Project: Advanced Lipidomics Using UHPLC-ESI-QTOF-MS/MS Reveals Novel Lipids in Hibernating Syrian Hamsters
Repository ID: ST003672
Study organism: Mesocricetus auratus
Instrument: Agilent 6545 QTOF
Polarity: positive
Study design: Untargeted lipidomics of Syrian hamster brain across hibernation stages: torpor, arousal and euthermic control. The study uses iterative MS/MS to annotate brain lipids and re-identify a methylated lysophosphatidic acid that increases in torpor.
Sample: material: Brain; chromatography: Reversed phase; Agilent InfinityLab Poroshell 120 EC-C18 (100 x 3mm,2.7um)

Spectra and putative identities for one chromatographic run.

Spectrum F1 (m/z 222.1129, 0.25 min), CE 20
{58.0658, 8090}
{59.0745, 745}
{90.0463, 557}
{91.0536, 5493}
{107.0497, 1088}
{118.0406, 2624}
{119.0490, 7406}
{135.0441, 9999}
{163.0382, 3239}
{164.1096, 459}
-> Ion formula C12H16NO3+; adduct and structure open.
Assigned peaks: 163.0382 C9H7O3+ (C3H9N lost); 135.0441 C8H7O2+ (C4H9NO lost); 119.0490 C8H7O+; 118.0406 C8H6O+•; 107.0497 C7H7O+; 91.0536 C7H7+; 58.0658 C3H8N+

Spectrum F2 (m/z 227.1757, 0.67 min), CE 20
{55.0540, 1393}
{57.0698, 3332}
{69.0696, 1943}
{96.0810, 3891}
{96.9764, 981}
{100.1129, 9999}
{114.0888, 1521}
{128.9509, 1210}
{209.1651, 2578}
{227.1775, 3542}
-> Ion formula C12H23N2O2+; adduct and structure open.
Assigned peaks: 227.1775 C12H23N2O2+ precursor; 209.1651 C12H21N2O+ (H2O lost); 100.1129 C6H14N+; 96.0810 C6H10N+; 69.0696 C5H9+; 57.0698 C4H9+; 55.0540 C4H7+

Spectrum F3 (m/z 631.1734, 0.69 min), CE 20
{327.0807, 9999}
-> Ion formula C22H32N4NaO16+; adduct and structure open.
Assigned peaks: 327.0807 C11H16N2NaO8+

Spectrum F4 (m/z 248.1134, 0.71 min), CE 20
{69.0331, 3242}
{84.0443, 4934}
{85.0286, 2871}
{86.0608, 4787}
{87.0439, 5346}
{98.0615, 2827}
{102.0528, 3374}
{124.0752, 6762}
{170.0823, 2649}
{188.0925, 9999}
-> Ion formula C10H18NO6+; adduct and structure open.
Assigned peaks: 188.0925 C8H14NO4+ (C2H4O2 lost); 124.0752 C7H10NO+; 87.0439 C4H7O2+; 86.0608 C4H8NO+; 85.0286 C4H5O2+; 84.0443 C4H6NO+; 69.0331 C4H5O+

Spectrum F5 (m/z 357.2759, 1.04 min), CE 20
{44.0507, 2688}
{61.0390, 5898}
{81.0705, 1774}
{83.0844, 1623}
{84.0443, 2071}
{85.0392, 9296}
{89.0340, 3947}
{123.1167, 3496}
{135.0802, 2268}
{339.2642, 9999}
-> Ion formula probably C19H37N2O4+.
Assigned peaks: 339.2642 C19H35N2O3+ (H2O lost); 135.0802 C9H11O+; 123.1167 C9H15+; 89.0340 C2H5N2O2+; 85.0392 C3H5N2O+; 84.0443 C4H6NO+; 81.0705 C6H9+

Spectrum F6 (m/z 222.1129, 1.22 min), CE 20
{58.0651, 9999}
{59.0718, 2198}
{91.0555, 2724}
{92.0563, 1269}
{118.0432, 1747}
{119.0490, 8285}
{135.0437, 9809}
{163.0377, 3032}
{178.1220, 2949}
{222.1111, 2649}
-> Ion formula C12H16NO3+; adduct and structure open.
Assigned peaks: 222.1111 C12H16NO3+ precursor; 178.1220 C11H16NO+ (CO2 lost); 135.0437 C8H7O2+ (C4H9NO lost); 119.0490 C8H7O+; 58.0651 C3H8N+

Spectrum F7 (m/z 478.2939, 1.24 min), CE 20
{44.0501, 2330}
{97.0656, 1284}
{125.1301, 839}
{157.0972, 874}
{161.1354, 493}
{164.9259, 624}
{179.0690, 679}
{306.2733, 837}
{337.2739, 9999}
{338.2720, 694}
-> Level 3: LPE 18:2 | C23H44NO7P | [M+H]+.
Assigned peaks: 337.2739 C21H37O3+; 97.0656 C6H9O+; 44.0501 C2H6N+

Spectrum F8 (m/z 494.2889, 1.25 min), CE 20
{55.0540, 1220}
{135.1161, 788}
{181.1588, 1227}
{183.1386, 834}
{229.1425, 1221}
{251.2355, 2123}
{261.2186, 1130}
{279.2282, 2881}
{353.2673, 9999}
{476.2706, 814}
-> Ion formula C23H45NO8P+; adduct and structure open. Likely class: Glycerophospholipids.
Assigned peaks: 353.2673 C21H37O4+; 229.1425 C12H21O4+; 183.1386 C11H19O2+; 181.1588 C12H21O+; 135.1161 C10H15+; 55.0540 C4H7+

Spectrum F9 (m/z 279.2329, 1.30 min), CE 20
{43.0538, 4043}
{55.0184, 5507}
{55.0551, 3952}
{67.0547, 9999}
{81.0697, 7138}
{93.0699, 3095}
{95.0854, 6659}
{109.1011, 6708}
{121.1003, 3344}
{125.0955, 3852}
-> Ion formula C18H31O2+; adduct and structure open.
Assigned peaks: 125.0955 C8H13O+; 121.1003 C9H13+; 109.1011 C8H13+; 95.0854 C7H11+; 93.0699 C7H9+; 81.0697 C6H9+; 67.0547 C5H7+; 55.0551 C4H7+; 55.0184 C3H3O+; 43.0538 C3H7+

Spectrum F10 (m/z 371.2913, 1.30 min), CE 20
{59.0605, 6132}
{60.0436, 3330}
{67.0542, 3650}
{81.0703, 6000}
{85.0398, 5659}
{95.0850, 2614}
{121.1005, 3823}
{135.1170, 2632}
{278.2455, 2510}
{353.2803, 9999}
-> Ion formula probably C20H39N2O4+.
Assigned peaks: 353.2803 C20H37N2O3+ (H2O lost); 135.1170 C10H15+; 121.1005 C9H13+; 95.0850 C7H11+; 85.0398 C3H5N2O+; 81.0703 C6H9+; 67.0542 C5H7+; 60.0436 C2H6NO+; 59.0605 C2H7N2+

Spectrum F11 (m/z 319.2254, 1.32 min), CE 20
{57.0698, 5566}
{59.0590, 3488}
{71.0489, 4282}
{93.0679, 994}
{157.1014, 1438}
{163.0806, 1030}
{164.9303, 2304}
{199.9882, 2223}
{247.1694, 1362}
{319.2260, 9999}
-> Ion formula C18H32NaO3+; adduct and structure open. Another ion of the same compound would help confirm this.
Assigned peaks: 319.2260 C18H32NaO3+ precursor; 157.1014 C12H13+; 71.0489 C4H7O+; 57.0698 C4H9+

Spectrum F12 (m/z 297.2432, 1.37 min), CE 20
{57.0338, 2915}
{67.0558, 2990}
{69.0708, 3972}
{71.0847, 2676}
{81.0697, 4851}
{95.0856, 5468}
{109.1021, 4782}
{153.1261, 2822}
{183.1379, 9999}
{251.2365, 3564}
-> Ion formula C18H33O3+; adduct and structure open.
Assigned peaks: 251.2365 C17H31O+ (CH2O2 lost); 183.1379 C11H19O2+; 109.1021 C8H13+; 95.0856 C7H11+; 81.0697 C6H9+; 71.0847 C5H11+; 57.0338 C3H5O+

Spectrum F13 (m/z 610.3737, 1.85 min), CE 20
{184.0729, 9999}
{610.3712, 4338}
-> Ion formula C29H57NO10P+; adduct and structure open. Likely class: Glycerophospholipids.
Assigned peaks: 610.3712 C29H57NO10P+ precursor; 184.0729 C5H15NO4P+

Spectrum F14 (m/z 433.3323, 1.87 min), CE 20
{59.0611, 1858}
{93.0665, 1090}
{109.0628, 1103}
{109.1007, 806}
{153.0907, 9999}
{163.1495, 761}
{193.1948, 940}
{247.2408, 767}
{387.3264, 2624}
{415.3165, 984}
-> Ion formula C27H45O4+; adduct and structure open.
Assigned peaks: 387.3264 C26H43O2+ (CH2O2 lost); 193.1948 C14H25+; 153.0907 C9H13O2+; 109.1007 C8H13+

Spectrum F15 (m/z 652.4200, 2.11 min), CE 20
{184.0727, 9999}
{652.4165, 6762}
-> Ion formula C32H63NO10P+; adduct and structure open. Likely class: Glycerophospholipids.
Assigned peaks: 652.4165 C32H63NO10P+ precursor; 184.0727 C5H15NO4P+

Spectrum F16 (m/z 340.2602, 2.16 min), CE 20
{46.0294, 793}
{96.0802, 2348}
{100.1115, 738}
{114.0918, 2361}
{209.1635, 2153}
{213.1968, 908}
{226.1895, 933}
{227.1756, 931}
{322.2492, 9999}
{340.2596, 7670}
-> Ion C18H34N3O3+, likely [M+H]+ of C18H33N3O3; structure open.
Assigned peaks: 340.2596 C18H34N3O3+ precursor; 322.2492 C18H32N3O2+ (H2O lost); 227.1756 C12H23N2O2+; 213.1968 C12H25N2O+; 114.0918 C6H12NO+; 100.1115 C6H14N+; 96.0802 C6H10N+; 46.0294 CH4NO+
Ranked candidates for C18H33N3O3 [M+H]+: O=C1CCCCCNC(=O)CCCCCNC(=O)CCCCCN1, p=20%; O=C1CCCCCNC(=O)CCCCC(=O)NCCCCCCN1 (in silico), p=15%; not listed, p=65%

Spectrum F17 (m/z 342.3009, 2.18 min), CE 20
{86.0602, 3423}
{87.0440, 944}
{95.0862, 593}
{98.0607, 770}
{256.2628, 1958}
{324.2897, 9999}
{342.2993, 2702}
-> Ion formula C20H40NO3+; adduct and structure open.
Assigned peaks: 342.2993 C20H40NO3+ precursor; 324.2897 C20H38NO2+ (H2O lost); 256.2628 C16H34NO+ (C4H6O2 lost); 98.0607 C5H8NO+; 95.0862 C7H11+; 87.0440 C4H7O2+; 86.0602 C4H8NO+

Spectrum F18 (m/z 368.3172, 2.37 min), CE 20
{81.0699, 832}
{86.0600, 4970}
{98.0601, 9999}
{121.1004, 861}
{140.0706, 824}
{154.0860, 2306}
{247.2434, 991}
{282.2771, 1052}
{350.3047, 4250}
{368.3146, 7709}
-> Ion formula C22H42NO3+; adduct and structure open.
Assigned peaks: 368.3146 C22H42NO3+ precursor; 350.3047 C22H40NO2+ (H2O lost); 154.0860 C8H12NO2+; 140.0706 C7H10NO2+; 121.1004 C9H13+; 98.0601 C5H8NO+; 86.0600 C4H8NO+; 81.0699 C6H9+

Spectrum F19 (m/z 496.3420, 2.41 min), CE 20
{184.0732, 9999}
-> Ion formula C24H51NO7P+; adduct and structure open. Likely class: Glycerophospholipids.
Assigned peaks: 184.0732 C5H15NO4P+

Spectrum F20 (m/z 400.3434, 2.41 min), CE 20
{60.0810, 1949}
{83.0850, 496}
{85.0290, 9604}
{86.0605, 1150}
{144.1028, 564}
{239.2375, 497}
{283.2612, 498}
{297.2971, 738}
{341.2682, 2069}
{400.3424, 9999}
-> CAR 16:0, C23H45NO4, [M+H]+; acylcarnitine by its class-specific fragments. Branching and the place of the chain on the backbone are not determined.
Assigned peaks: 400.3424 C23H46NO4+ precursor; 341.2682 C20H37O4+ (C3H9N lost); 239.2375 C16H31O+; 144.1028 C7H14NO2+; 86.0605 C4H8NO+; 85.0290 C4H5O2+; 83.0850 C6H11+; 60.0810 C3H10N+

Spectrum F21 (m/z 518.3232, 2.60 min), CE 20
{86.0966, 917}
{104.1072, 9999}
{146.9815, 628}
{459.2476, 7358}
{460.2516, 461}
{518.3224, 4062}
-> [M+Na]+ of LPC 16:0, C24H50NO7P; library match, given at the level the spectrum supports. (lysophosphatidylcholine).
Assigned peaks: 518.3224 C24H50NNaO7P+ precursor; 459.2476 C21H41NaO7P+ (C3H9N lost); 146.9815 C2H5NaO4P+; 104.1072 C5H14NO+; 86.0966 C5H12N+

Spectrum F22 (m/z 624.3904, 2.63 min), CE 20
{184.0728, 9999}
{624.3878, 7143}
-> Ion formula C30H59NO10P+; adduct and structure open.
Assigned peaks: 624.3878 C30H59NO10P+ precursor; 184.0728 C5H15NO4P+

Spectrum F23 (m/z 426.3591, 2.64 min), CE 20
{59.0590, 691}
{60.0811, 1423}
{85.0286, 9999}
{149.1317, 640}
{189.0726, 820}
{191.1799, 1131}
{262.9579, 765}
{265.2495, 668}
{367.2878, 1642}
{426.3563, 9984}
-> Ion formula C25H48NO4+; adduct and structure open. Likely class: Fatty Acyls.
Assigned peaks: 426.3563 C25H48NO4+ precursor; 191.1799 C14H23+; 149.1317 C11H17+; 85.0286 C4H5O2+; 60.0811 C3H10N+

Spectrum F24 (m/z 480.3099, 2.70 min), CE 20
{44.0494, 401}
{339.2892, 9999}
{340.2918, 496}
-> Lipid: LPE 18:1 (C23H46NO7P, [M+H]+).
Assigned peaks: 339.2892 C21H39O3+; 44.0494 C2H6N+

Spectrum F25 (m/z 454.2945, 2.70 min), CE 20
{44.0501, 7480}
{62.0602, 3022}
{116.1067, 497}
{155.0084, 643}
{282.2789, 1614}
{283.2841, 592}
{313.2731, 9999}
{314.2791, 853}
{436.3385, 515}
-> Lipid: LPE 16:0 (C21H44NO7P, [M+H]+).
Assigned peaks: 313.2731 C19H37O3+; 282.2789 C18H36NO+; 116.1067 C6H14NO+; 62.0602 C2H8NO+; 44.0501 C2H6N+

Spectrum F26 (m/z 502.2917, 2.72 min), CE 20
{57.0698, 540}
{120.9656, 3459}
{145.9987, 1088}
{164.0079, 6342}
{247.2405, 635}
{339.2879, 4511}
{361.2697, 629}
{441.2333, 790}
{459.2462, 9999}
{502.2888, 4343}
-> Tentative: LPE 18:1 (C23H46NO7P, [M+Na]+).
Assigned peaks: 502.2888 C23H46NNaO7P+ precursor; 459.2462 C21H41NaO7P+ (C2H5N lost); 361.2697 C21H38NaO3+; 164.0079 C2H8NNaO4P+

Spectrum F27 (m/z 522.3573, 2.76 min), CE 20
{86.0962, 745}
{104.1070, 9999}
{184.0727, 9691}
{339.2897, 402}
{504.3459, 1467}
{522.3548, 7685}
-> LPC 18:1, C26H52NO7P, [M+H]+; lysophosphatidylcholine by its class-specific fragments. The chain is known only by its carbons and double bonds.
Assigned peaks: 522.3548 C26H53NO7P+ precursor; 504.3459 C26H51NO6P+ (H2O lost); 339.2897 C21H39O3+; 184.0727 C5H15NO4P+; 104.1070 C5H14NO+; 86.0962 C5H12N+

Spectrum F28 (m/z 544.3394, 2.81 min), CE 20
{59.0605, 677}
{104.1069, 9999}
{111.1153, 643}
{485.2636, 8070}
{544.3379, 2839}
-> Ion C26H52NNaO7P+, likely [M+Na]+ of C26H52NO7P; structure open. Likely class: Glycerophospholipids.
Assigned peaks: 544.3379 C26H52NNaO7P+ precursor; 485.2636 C23H43NaO7P+ (C3H9N lost); 104.1069 C5H14NO+

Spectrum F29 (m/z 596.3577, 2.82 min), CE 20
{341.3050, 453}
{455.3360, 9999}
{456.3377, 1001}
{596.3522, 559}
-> Ion formula C28H55NO10P+; adduct and structure open. Likely class: Glycerophospholipids.
Assigned peaks: 596.3522 C28H55NO10P+ precursor; 455.3360 C26H47O6+; 341.3050 C21H41O3+

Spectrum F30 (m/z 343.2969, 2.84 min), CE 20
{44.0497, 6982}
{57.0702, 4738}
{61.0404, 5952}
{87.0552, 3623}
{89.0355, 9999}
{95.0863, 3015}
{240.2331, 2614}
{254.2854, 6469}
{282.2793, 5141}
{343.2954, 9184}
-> Ion formula C19H39N2O3+; adduct and structure open.
Assigned peaks: 343.2954 C19H39N2O3+ precursor; 282.2793 C18H36NO+ (CH3NO2 lost); 95.0863 C7H11+; 89.0355 C2H5N2O2+; 87.0552 C3H7N2O+; 57.0702 C4H9+; 44.0497 C2H6N+

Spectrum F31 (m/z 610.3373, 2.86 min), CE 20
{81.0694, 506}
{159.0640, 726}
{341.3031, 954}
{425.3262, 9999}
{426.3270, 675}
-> Ion formula C28H53NO11P+; adduct and structure open. Likely class: Glycerophospholipids.
Assigned peaks: 425.3262 C25H45O5+; 81.0694 C6H9+

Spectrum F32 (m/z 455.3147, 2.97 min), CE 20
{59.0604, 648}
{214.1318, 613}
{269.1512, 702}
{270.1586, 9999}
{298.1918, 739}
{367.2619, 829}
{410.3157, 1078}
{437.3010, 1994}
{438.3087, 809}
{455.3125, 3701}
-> Ion formula C27H44NaO4+; adduct and structure open. Another ion of the same compound would help confirm this.
Assigned peaks: 455.3125 C27H44NaO4+ precursor; 437.3010 C27H42NaO3+ (H2O lost); 410.3157 C26H43NaO2+•; 367.2619 C25H35O2+ (C2H9NaO2 lost); 270.1586 C16H23NaO2+•; 269.1512 C16H22NaO2+

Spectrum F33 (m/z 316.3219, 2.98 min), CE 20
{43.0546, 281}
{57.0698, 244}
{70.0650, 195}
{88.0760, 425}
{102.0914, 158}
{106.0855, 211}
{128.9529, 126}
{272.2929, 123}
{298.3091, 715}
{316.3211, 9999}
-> Ion formula C19H42NO2+; adduct and structure open.
Assigned peaks: 316.3211 C19H42NO2+ precursor; 298.3091 C19H40NO+ (H2O lost); 57.0698 C4H9+; 43.0546 C3H7+

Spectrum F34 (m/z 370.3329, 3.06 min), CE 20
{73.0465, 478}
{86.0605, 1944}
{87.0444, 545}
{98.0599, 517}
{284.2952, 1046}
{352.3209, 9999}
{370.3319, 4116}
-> Ion formula C22H44NO3+; adduct and structure open.
Assigned peaks: 370.3319 C22H44NO3+ precursor; 352.3209 C22H42NO2+ (H2O lost); 284.2952 C18H38NO+ (C4H6O2 lost); 98.0599 C5H8NO+; 87.0444 C4H7O2+; 86.0605 C4H8NO+

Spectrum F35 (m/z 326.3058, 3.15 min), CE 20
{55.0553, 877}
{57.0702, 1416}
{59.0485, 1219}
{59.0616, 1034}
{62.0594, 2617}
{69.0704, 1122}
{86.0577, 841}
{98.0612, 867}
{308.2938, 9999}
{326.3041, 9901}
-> Ion formula C20H40NO2+; adduct and structure open.
Assigned peaks: 326.3041 C20H40NO2+ precursor; 308.2938 C20H38NO+ (H2O lost); 69.0704 C5H9+; 62.0594 C2H8NO+; 59.0485 C3H7O+; 57.0702 C4H9+

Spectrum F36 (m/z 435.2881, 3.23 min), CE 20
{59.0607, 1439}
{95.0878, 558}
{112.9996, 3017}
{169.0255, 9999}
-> Ion C22H44O6P+, likely [M+H]+ of C22H43O6P; structure open.
Assigned peaks: 169.0255 C4H10O5P+; 112.9996 CH6O4P+
Ranked candidates for C22H43O6P [M+H]+: CCCCCCCCC=CCCCCCCC=COCC(O)COP(=O)(O)OC (in silico), p=15%; not listed, p=85%

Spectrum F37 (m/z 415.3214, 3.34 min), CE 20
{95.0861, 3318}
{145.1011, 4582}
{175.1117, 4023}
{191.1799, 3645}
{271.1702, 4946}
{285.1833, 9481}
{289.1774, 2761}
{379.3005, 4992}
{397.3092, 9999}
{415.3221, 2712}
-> Ion formula C27H43O3+; adduct and structure open.
Assigned peaks: 415.3221 C27H43O3+ precursor; 397.3092 C27H41O2+ (H2O lost); 379.3005 C27H39O+ (2 H2O lost); 191.1799 C14H23+; 175.1117 C12H15O+; 145.1011 C11H13+; 95.0861 C7H11+

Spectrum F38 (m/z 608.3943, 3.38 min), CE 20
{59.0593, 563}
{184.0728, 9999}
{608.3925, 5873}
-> Ion formula C30H59NO9P+; adduct and structure open. Likely class: Glycerophospholipids.
Assigned peaks: 608.3925 C30H59NO9P+ precursor; 184.0728 C5H15NO4P+
